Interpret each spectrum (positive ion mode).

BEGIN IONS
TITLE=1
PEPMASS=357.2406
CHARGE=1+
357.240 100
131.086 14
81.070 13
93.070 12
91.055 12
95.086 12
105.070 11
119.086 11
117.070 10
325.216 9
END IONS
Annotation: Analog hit: 14-(hydroxymethyl)-5,9-dimethyltetracyclo[11.2.1.0,.0,]hexadecan-5-ol | CC1(O)CCCC2(C)C1CCC13CC(CO)C(CCC12)C3 | [M+Na]+ | delta +42.0106 | +C2H2O. That gives C21H34O3 ([M+Na]+). Treat the relationship as a lead only. Elutes at 11.0 min.
Peak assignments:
  81.070 C6H9+
  91.055 C7H7+
  93.070 C7H9+
  95.086 C7H11+
  105.070 C8H9+
  117.070 C9H9+
  119.086 C9H11+
  357.240 C21H34NaO3+ precursor

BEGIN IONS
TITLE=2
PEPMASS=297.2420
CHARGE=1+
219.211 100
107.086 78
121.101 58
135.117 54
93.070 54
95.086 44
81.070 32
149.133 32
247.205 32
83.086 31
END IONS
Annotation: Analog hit: FA 16:1 methyl ester | [M+H]+ | delta +27.9949 | +CO. Ion C18H33O3+, neutral C18H32O3. The scaffold is a hypothesis. Elutes at 11.0 min.
Peak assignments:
  81.070 C6H9+
  83.086 C6H11+
  93.070 C7H9+
  95.086 C7H11+
  107.086 C8H11+
  135.117 C10H15+
  149.133 C11H17+
  219.211 C16H27+ (C2H6O3 lost)
  247.205 C17H27O+ (CH6O2 lost)

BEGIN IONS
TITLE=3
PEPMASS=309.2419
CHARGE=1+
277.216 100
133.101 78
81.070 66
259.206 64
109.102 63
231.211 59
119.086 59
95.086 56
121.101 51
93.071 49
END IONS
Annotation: Ion formula C19H33O3+; adduct and structure open. Confidence 1.00. Elutes at 11.0 min.
Peak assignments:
  81.070 C6H9+
  93.071 C7H9+
  95.086 C7H11+
  109.102 C8H13+
  119.086 C9H11+
  231.211 C17H27+ (C2H6O3 lost)
  259.206 C18H27O+ (CH6O2 lost)
  277.216 C18H29O2+ (CH4O lost)

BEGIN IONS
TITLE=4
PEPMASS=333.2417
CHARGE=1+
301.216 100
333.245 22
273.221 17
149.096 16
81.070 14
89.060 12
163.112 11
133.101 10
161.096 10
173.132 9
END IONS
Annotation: Level 3: related to the [M+H-H2O]+ ion of Prostaglandin A1, CCCCCC(O)C=CC1C=CC(=O)C1CCCCCCC(=O)O, with +CH2 (+14.0157 Da). That gives C21H33O3+. Most simply one more CH2 (methylated form or homolog), position undetermined. The scaffold is a hypothesis. Elutes at 11.1 min.
Peak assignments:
  81.070 C6H9+
  149.096 C10H13O+
  161.096 C11H13O+
  173.132 C13H17+
  273.221 C19H29O+ (C2H4O2 lost)
  301.216 C20H29O2+ (CH4O lost)
  333.245 C21H33O3+ precursor

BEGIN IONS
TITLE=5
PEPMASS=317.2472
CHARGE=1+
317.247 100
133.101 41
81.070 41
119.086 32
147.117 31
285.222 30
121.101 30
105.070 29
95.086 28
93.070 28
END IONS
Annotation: Ion formula C21H33O2+; adduct and structure open. Confidence 1.00. Elutes at 11.2 min.
Peak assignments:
  81.070 C6H9+
  93.070 C7H9+
  95.086 C7H11+
  105.070 C8H9+
  119.086 C9H11+
  147.117 C11H15+
  285.222 C20H29O+ (CH4O lost)
  317.247 C21H33O2+ precursor

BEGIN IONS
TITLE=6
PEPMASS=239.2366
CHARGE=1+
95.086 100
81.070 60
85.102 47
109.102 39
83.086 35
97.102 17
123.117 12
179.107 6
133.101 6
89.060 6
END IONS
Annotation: Ion formula C16H31O+; adduct and structure open. Confidence 1.00. Elutes at 11.3 min.
Peak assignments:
  81.070 C6H9+
  83.086 C6H11+
  85.102 C6H13+
  95.086 C7H11+
  97.102 C7H13+
  109.102 C8H13+
  123.117 C9H15+

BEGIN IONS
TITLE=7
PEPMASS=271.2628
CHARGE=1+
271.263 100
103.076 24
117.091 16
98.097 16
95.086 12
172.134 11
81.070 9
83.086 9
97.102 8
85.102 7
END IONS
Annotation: C17H35O2+; most likely C17H34O2 as [M+H]+. No structure assigned. Confidence 0.98. Elutes at 12.0 min.
Peak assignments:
  81.070 C6H9+
  83.086 C6H11+
  85.102 C6H13+
  95.086 C7H11+
  97.102 C7H13+
  103.076 C5H11O2+
  117.091 C6H13O2+
  271.263 C17H35O2+ precursor

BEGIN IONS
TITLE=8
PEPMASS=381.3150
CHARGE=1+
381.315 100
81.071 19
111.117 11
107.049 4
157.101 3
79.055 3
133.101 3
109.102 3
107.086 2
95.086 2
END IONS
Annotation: Ion formula C27H41O+; adduct and structure open. Confidence 1.00. Elutes at 13.0 min.
Peak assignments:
  79.055 C6H7+
  81.071 C6H9+
  95.086 C7H11+
  107.049 C7H7O+
  107.086 C8H11+
  109.102 C8H13+
  111.117 C8H15+
  157.101 C12H13+
  381.315 C27H41O+ precursor

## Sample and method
Source given for the study: environmental samples
Acquired on: Q Exactive
Study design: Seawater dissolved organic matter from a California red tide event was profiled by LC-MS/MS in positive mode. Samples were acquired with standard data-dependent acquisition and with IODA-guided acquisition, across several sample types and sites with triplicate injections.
Method: IODA acquisition, positive mode
Material: seawater dissolved organic matter
Study: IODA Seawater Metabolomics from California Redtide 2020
